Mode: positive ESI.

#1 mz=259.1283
116.0703 ... 100.0 [C5H10NO2+ loss of C6H9NO3] | 70.0650 ... 32.6 [C4H8N+ loss of C7H11NO5] | 84.0441 ... 20.1 [C4H6NO+ loss of C7H13NO4] | 242.1014 ... 19.8 [C11H16NO5+ loss of NH3] | 225.8856 ... 15.6 | 259.1277 ... 12.8 [precursor] | 144.0652 ... 10.1 [C6H10NO3+ loss of C5H9NO2] | 235.8693 ... 7.7 | 215.9003 ... 6.4 | 207.8748 ... 5.9 | 130.0857 ... 5.6 [C6H12NO2+ loss of C5H7NO3] | 253.8806 ... 5.5 | 208.8829 ... 4.5 | 126.0543 ... 3.0 | 113.0342 ... 2.9 | 84.0803 ... 2.9 | 197.8900 ... 2.7 | 226.8929 ... 2.6
ID: Ion C11H19N2O5+, likely [M+H]+ of C11H18N2O5; structure open. Confidence 0.98. tR 129 s.

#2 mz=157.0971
115.0863 ... 100.0 [C5H11N2O+ loss of C2H2O] | 70.0650 ... 15.1 [C4H8N+ loss of C3H5NO2] | 144.9656 ... 8.6 | 53.9393 ... 7.6 | 157.0968 ... 6.7 [precursor] | 126.9551 ... 6.0 | 151.9601 ... 4.7 | 139.0862 ... 4.5 [C7H11N2O+ loss of H2O] | 133.9495 ... 2.7
ID: Ion C7H13N2O2+, likely [M+H]+ of C7H12N2O2; structure open. Confidence 0.93. tR 108 s.
Candidates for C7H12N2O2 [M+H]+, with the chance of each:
CC(=O)NC1CCCNC1=O: 10%
other: 90%

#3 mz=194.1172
194.1170 ... 100.0 [precursor] | 135.0437 ... 37.3 [C8H7O2+ loss of C3H9N] | 58.0653 ... 13.5 [C3H8N+ loss of C8H8O2] | 108.0806 ... 3.6 [C7H10N+ loss of C4H6O2] | 176.1062 ... 3.6 [C11H14NO+ loss of H2O] | 170.9726 ... 2.2 | 87.0438 ... 2.1 [C4H7O2+ loss of C7H9N] | 141.9701 ... 1.8 | 113.9631 ... 1.6 | 148.0756 ... 1.6 [C9H10NO+ loss of C2H6O] | 176.0679 ... 1.5 | 131.9736 ... 1.4 | 176.0839 ... 1.4 | 149.0230 ... 0.8 | 107.0489 ... 0.8 | 188.9239 ... 0.8
ID: Composition C11H16NO2+; not identified further. Confidence 1.00. tR 126 s.

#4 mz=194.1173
194.1170 ... 100.0 [precursor] | 135.0437 ... 39.2 [C8H7O2+ loss of C3H9N] | 58.0653 ... 15.2 [C3H8N+ loss of C8H8O2] | 176.1066 ... 4.7 [C11H14NO+ loss of H2O] | 148.0881 ... 4.3 [C10H12O+•] | 170.9724 ... 3.3 | 113.9634 ... 2.7 | 131.9742 ... 2.3 | 141.9698 ... 2.2 | 188.9235 ... 1.6 | 176.0698 ... 1.6 | 94.0645 ... 1.5 | 107.0488 ... 1.3 | 148.0759 ... 1.1 | 101.0593 ... 1.1 | 108.9609 ... 1.1 | 72.0805 ... 1.0 | 142.9776 ... 0.9
ID: Ion C11H16NO2+, likely [M]+ of C11H16NO2; structure open. Confidence 0.83. tR 138 s.
Candidates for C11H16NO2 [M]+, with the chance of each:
(4-carboxyphenyl)methyl-trimethylazanium, C[N+](C)(C)Cc1ccc(C(=O)O)cc1: 50%
(3-carboxyphenyl)methyl-trimethylazanium, C[N+](C)(C)Cc1cccc(C(=O)O)c1: 6%
other: 44%

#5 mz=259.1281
116.0701 ... 100.0 [C5H10NO2+ loss of C6H9NO3] | 70.0649 ... 30.3 [C4H8N+ loss of C7H11NO5] | 84.0440 ... 27.7 [C4H6NO+ loss of C7H13NO4] | 225.8851 ... 23.4 | 242.1013 ... 22.1 [C11H16NO5+ loss of NH3] | 259.1277 ... 18.0 [precursor] | 74.0234 ... 16.0 [C2H4NO2+ loss of C9H15NO3] | 130.0855 ... 14.2 [C6H12NO2+ loss of C5H7NO3] | 130.0495 ... 13.7 [C5H8NO3+ loss of C6H11NO2] | 235.8692 ... 11.7 | 253.8793 ... 10.7 | 207.8740 ... 10.5 | 144.0648 ... 9.2 [C6H10NO3+ loss of C5H9NO2] | 215.9012 ... 8.5 | 208.8830 ... 7.7 | 197.8894 ... 5.7 | 196.0959 ... 5.4 [C10H14NO3+ loss of CH5NO2] | 226.8926 ... 4.3
ID: Ion C11H19N2O5+, likely [M+H]+ of C11H18N2O5; structure open. Likely class: Carboxylic acids and derivatives. Confidence 0.99. tR 123 s.

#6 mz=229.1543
229.1539 ... 100.0 [precursor] | 183.1484 ... 13.1 [C10H19N2O+ loss of CH2O2] | 99.0913 ... 10.9 [C5H11N2+ loss of C6H10O3] | 211.1439 ... 3.1 [C11H19N2O2+ loss of H2O] | 193.1335 ... 2.9 [C11H17N2O+ loss of 2 H2O] | 85.0643 ... 1.8 [C5H9O+ loss of C6H12N2O2] | 70.0649 ... 1.7 [C4H8N+ loss of C7H13NO3] | 155.9746 ... 1.4 | 223.9002 ... 1.4 | 212.1641 ... 1.4 | 101.1070 ... 1.2 [C5H13N2+ loss of C6H8O3] | 206.0043 ... 1.2 | 183.1122 ... 1.0 [C9H15N2O2+ loss of C2H6O] | 148.9760 ... 0.9 | 95.0850 ... 0.8 [C7H11+ loss of C4H10N2O3] | 72.0804 ... 0.8 [C4H10N+ loss of C7H11NO3] | 181.1324 ... 0.7 [C10H17N2O+ loss of CH4O2] | 81.0696 ... 0.7 [C6H9+ loss of C5H12N2O3]
ID: Ion C11H21N2O3+, likely [M+H]+ of C11H20N2O3; structure open. Confidence 0.84. tR 115 s.

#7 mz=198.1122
198.1118 ... 100.0 [precursor] | 180.1013 ... 56.3 [C10H14NO2+ loss of H2O] | 96.0804 ... 46.0 [C6H10N+ loss of C4H6O3] | 110.0961 ... 22.0 [C7H12N+ loss of C3H4O3] | 140.0702 ... 15.0 [C7H10NO2+ loss of C3H6O] | 60.0809 ... 7.6 [C3H10N+ loss of C7H6O3] | 139.0498 ... 7.2 | 152.1064 ... 5.6 [C9H14NO+ loss of CH2O2] | 124.0391 ... 5.5 [C6H6NO2+ loss of C4H10O] | 138.0909 ... 4.5 [C8H12NO+ loss of C2H4O2] | 174.9843 ... 2.8 | 162.0909 ... 2.7 [C10H12NO+ loss of 2 H2O] | 170.0806 ... 2.0 | 110.0597 ... 1.9 | 70.0649 ... 1.8 | 180.0659 ... 1.5 | 180.1359 ... 1.4 | 121.0390 ... 1.4
ID: Ion C10H16NO3+, likely [M+H]+ of C10H15NO3; structure open. Confidence 0.74. tR 139 s.

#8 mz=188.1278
130.0859 ... 100.0 [C6H12NO2+ loss of C3H6O] | 112.0753 ... 51.6 [C6H10NO+ loss of C3H8O2] | 188.1276 ... 13.5 [precursor] | 83.0853 ... 9.8 [C6H11+ loss of C3H7NO3] | 84.0805 ... 9.1 [C5H10N+ loss of C4H8O3] | 170.1171 ... 6.1 [C9H16NO2+ loss of H2O] | 113.0594 ... 3.7
ID: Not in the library, but it fragments like 1-Acetylpiperidine-4-carboxylic acid (CC(=O)N1CCC(C(=O)O)CC1) offset by +16.0313 = +CH4. That gives C9H17NO3 ([M+H]+). The scaffold is a hypothesis. tR 138 s.

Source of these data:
Source given for the study: environmental samples
Method: laboratory 16
Material: algae extract
Extract: PPL solid-phase extraction
Dataset: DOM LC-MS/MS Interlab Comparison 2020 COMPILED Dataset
